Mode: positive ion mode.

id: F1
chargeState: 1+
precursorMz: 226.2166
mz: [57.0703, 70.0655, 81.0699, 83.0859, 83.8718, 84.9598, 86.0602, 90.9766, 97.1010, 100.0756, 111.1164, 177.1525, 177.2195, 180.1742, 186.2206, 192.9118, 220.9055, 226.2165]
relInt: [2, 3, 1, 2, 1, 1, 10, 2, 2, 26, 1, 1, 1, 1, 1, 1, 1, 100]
label: ["C4H9+", "C4H8N+", "C6H9+", "C6H11+", null, null, "C4H8NO+", null, "C7H13+", "C5H10NO+", "C8H15+", null, null, "C12H22N+", null, null, null, "C14H28NO+ (precursor)"]
Interpretation: Composition C14H28NO+; not identified further. Confidence 0.99. tR 2.6 min.

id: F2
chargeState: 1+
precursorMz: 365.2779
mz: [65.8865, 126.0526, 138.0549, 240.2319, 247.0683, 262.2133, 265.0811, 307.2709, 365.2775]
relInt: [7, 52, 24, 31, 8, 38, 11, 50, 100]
label: [null, "C4H9NNaO2+", "C7H8NO2+", "C15H30NO+", null, "C15H29NNaO+", null, "C17H36N2NaO+", "C19H38N2NaO3+ (precursor)"]
Interpretation: [M+Na]+ of C19H38N2O3: Lauramidopropyl betaine, CCCCCCCCCCCC(=O)NCCC[N+](C)(C)CC(=O)[O-], or an isomer much like it. Class: Carboxylic acids and derivatives. Confidence 0.92. tR 2.8 min.
Candidates for C19H38N2O3 [M+Na]+, with the chance of each: Lauramidopropyl betaine, CCCCCCCCCCCC(=O)NCCC[N+](C)(C)CC(=O)[O-] (92%) | none of these (8%)

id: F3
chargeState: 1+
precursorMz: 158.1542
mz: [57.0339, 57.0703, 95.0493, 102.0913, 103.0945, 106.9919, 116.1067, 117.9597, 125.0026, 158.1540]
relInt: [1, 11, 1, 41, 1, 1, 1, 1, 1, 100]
label: [null, "C4H9+", null, "C5H12NO+", null, null, null, null, null, "C9H20NO+ (precursor)"]
Interpretation: Ion C9H20NO+, likely [M+H]+ of C9H19NO; structure open. Confidence 0.98. tR 2.8 min.

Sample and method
MS platform: Q Exactive
Run type: blank
Study: ABX 3D Mouse Plates 22-28
Keywords: 3DMouse
